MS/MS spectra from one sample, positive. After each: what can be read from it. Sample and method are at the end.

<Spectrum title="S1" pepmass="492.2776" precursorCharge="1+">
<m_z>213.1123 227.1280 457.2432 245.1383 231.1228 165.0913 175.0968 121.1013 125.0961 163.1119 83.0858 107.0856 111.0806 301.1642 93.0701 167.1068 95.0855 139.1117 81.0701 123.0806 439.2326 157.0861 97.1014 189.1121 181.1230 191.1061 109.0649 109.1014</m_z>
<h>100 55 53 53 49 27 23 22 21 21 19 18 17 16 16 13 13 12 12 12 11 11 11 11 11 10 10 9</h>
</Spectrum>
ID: C23H42NO10+; most likely C23H38O10 as [M+NH4]+. No structure assigned. Confidence 0.93. tR 3.8 min.
Peak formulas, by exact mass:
  81.0701 = C6H9+
  83.0858 = C6H11+
  93.0701 = C7H9+
  95.0855 = C7H11+
  97.1014 = C7H13+
  107.0856 = C8H11+
  109.0649 = C7H9O+
  109.1014 = C8H13+
  111.0806 = C7H11O+
  139.1117 = C9H15O+
  157.0861 = C8H13O3+
  163.1119 = C11H15O+
  165.0913 = C10H13O2+
  167.1068 = C10H15O2+
  175.0968 = C8H15O4+
  181.1230 = C11H17O2+
  189.1121 = C9H17O4+
  191.1061 = C12H15O2+
  213.1123 = C11H17O4+
  227.1280 = C12H19O4+
  231.1228 = C11H19O5+
  245.1383 = C12H21O5+
  301.1642 = C15H25O6+
  439.2326 = C23H35O8+ (2 H2O + NH3 lost)
  457.2432 = C23H37O9+ (H2O + NH3 lost)

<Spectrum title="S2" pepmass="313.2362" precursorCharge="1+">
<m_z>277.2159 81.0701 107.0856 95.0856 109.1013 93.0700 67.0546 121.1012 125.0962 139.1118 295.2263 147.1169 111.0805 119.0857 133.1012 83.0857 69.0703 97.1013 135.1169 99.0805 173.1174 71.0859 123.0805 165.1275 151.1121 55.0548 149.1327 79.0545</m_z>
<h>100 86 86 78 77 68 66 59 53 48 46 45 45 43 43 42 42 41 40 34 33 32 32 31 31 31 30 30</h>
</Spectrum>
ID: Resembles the [M+H]+ spectrum of FA 18:2;O (m/z 297.2424); the precursor differs by +O. Likely C18H32O4, observed as [M+H]+. Suggests an extra oxygen (hydroxylated or oxidized form). Treat the relationship as a lead only. tR 3.8 min.
Peak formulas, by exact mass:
  55.0548 = C4H7+
  67.0546 = C5H7+
  69.0703 = C5H9+
  71.0859 = C5H11+
  79.0545 = C6H7+
  81.0701 = C6H9+
  83.0857 = C6H11+
  93.0700 = C7H9+
  95.0856 = C7H11+
  97.1013 = C7H13+
  99.0805 = C6H11O+
  107.0856 = C8H11+
  109.1013 = C8H13+
  111.0805 = C7H11O+
  119.0857 = C9H11+
  135.1169 = C10H15+
  139.1118 = C9H15O+
  147.1169 = C11H15+
  149.1327 = C11H17+
  151.1121 = C10H15O+
  165.1275 = C11H17O+
  277.2159 = C18H29O2+ (2 H2O lost)
  295.2263 = C18H31O3+ (H2O lost)

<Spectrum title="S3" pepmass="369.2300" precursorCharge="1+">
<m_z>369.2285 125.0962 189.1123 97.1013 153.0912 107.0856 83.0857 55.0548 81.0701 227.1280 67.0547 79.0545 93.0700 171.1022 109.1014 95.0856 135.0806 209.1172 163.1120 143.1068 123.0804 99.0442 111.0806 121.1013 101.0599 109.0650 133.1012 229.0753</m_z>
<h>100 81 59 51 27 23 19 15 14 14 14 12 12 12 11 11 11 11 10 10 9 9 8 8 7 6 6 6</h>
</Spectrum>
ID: The ion is C20H33O6+. Confidence 0.98. tR 3.8 min.
Peak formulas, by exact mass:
  55.0548 = C4H7+
  67.0547 = C5H7+
  79.0545 = C6H7+
  81.0701 = C6H9+
  83.0857 = C6H11+
  93.0700 = C7H9+
  95.0856 = C7H11+
  97.1013 = C7H13+
  99.0442 = C5H7O2+
  101.0599 = C5H9O2+
  107.0856 = C8H11+
  109.0650 = C7H9O+
  109.1014 = C8H13+
  111.0806 = C7H11O+
  143.1068 = C8H15O2+
  153.0912 = C9H13O2+
  163.1120 = C11H15O+
  171.1022 = C9H15O3+
  189.1123 = C9H17O4+
  209.1172 = C12H17O3+
  227.1280 = C12H19O4+
  369.2285 = precursor

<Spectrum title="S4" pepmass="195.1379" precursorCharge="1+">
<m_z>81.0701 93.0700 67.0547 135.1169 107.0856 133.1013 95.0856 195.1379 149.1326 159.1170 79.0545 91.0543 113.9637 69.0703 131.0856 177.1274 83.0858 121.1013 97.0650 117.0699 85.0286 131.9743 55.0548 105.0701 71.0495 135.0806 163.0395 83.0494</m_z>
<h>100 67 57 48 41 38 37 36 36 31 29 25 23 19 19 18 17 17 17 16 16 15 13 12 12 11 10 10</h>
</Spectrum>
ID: The ion is C12H19O2+. Confidence 1.00. tR 3.8 min.
Peak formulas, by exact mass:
  55.0548 = C4H7+
  67.0547 = C5H7+
  69.0703 = C5H9+
  71.0495 = C4H7O+
  79.0545 = C6H7+
  81.0701 = C6H9+
  83.0494 = C5H7O+
  83.0858 = C6H11+
  85.0286 = C4H5O2+
  91.0543 = C7H7+
  93.0700 = C7H9+
  95.0856 = C7H11+
  97.0650 = C6H9O+ (C6H10O lost)
  105.0701 = C8H9+ (C4H10O2 lost)
  107.0856 = C8H11+ (C4H8O2 lost)
  117.0699 = C9H9+ (C3H10O2 lost)
  131.0856 = C10H11+ (C2H8O2 lost)
  135.1169 = C10H15+ (C2H4O2 lost)
  149.1326 = C11H17+ (CH2O2 lost)
  159.1170 = C12H15+ (2 H2O lost)
  177.1274 = C12H17O+ (H2O lost)
  195.1379 = precursor

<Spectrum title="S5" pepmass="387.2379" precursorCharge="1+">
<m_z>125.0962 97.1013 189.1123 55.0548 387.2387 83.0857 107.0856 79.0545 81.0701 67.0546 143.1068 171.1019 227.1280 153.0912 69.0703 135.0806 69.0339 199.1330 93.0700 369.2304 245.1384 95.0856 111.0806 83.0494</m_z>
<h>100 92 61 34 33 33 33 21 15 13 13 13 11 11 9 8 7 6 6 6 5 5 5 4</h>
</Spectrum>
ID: The ion is C20H35O7+. Confidence 1.00. tR 3.8 min.
Peak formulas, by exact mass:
  55.0548 = C4H7+
  67.0546 = C5H7+
  69.0339 = C4H5O+
  69.0703 = C5H9+
  79.0545 = C6H7+
  81.0701 = C6H9+
  83.0494 = C5H7O+
  83.0857 = C6H11+
  93.0700 = C7H9+
  95.0856 = C7H11+
  97.1013 = C7H13+
  107.0856 = C8H11+
  111.0806 = C7H11O+
  143.1068 = C8H15O2+
  153.0912 = C9H13O2+
  171.1019 = C9H15O3+
  189.1123 = C9H17O4+
  199.1330 = C11H19O3+
  227.1280 = C12H19O4+
  245.1384 = C12H21O5+
  387.2387 = precursor

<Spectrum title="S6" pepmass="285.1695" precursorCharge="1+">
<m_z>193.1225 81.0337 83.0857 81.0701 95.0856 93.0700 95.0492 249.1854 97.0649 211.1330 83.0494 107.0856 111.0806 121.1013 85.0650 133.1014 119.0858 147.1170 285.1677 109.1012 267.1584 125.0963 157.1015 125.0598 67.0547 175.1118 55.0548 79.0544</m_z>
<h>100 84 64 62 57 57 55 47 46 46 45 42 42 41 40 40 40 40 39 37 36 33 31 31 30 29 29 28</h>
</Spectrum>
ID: The ion is C15H25O5+. Confidence 1.00. tR 3.8 min.
Peak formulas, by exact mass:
  55.0548 = C4H7+
  67.0547 = C5H7+
  79.0544 = C6H7+
  81.0337 = C5H5O+
  81.0701 = C6H9+
  83.0494 = C5H7O+
  83.0857 = C6H11+
  85.0650 = C5H9O+
  93.0700 = C7H9+
  95.0492 = C6H7O+
  95.0856 = C7H11+
  97.0649 = C6H9O+
  107.0856 = C8H11+
  109.1012 = C8H13+
  111.0806 = C7H11O+
  119.0858 = C9H11+
  125.0598 = C7H9O2+
  147.1170 = C11H15+
  157.1015 = C12H13+
  175.1118 = C12H15O+
  193.1225 = C12H17O2+ (C3H8O3 lost)
  211.1330 = C12H19O3+ (C3H6O2 lost)
  267.1584 = C15H23O4+ (H2O lost)
  285.1677 = precursor

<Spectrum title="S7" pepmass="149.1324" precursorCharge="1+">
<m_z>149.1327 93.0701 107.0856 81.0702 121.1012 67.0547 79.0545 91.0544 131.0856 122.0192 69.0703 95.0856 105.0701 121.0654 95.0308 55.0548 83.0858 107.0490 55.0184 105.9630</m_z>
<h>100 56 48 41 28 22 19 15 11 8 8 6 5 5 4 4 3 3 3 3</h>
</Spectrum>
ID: The ion is C11H17+. Confidence 1.00. tR 3.8 min.
Peak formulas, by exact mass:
  55.0548 = C4H7+ (C7H10 lost)
  67.0547 = C5H7+ (C6H10 lost)
  69.0703 = C5H9+ (C6H8 lost)
  79.0545 = C6H7+ (C5H10 lost)
  81.0702 = C6H9+ (C5H8 lost)
  83.0858 = C6H11+ (C5H6 lost)
  91.0544 = C7H7+ (C4H10 lost)
  93.0701 = C7H9+ (C4H8 lost)
  95.0856 = C7H11+ (C4H6 lost)
  105.0701 = C8H9+ (C3H8 lost)
  107.0856 = C8H11+ (C3H6 lost)
  149.1327 = precursor

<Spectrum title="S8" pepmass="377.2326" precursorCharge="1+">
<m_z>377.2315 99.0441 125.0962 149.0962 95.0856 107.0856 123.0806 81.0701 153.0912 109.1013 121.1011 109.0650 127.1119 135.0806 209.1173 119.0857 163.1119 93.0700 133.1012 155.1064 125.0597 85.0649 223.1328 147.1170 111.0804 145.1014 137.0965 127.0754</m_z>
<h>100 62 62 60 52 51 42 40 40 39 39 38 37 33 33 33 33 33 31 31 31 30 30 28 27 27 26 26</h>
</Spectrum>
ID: The ion is C22H33O5+. Confidence 0.93. tR 3.8 min.
Peak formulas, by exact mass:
  81.0701 = C6H9+
  85.0649 = C5H9O+
  93.0700 = C7H9+
  95.0856 = C7H11+
  99.0441 = C5H7O2+
  107.0856 = C8H11+
  109.0650 = C7H9O+
  109.1013 = C8H13+
  111.0804 = C7H11O+
  119.0857 = C9H11+
  125.0597 = C7H9O2+
  127.0754 = C7H11O2+
  127.1119 = C8H15O+
  137.0965 = C9H13O+
  145.1014 = C11H13+
  147.1170 = C11H15+
  153.0912 = C9H13O2+
  155.1064 = C9H15O2+
  163.1119 = C11H15O+
  209.1173 = C12H17O3+
  223.1328 = C13H19O3+
  377.2315 = precursor

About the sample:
Sample origin: Homo sapiens
Instrument: Q Exactive
Study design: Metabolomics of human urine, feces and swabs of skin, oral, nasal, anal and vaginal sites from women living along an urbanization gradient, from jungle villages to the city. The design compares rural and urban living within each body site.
Sample metadata: extract: ethanol-water (9:1); method: C18 positive ESI, Q Exactive; material: oral cavity; clinical group: healthy
Study: Amerindians UrbanizationGradient
Keywords: feces, urine, skin, urban
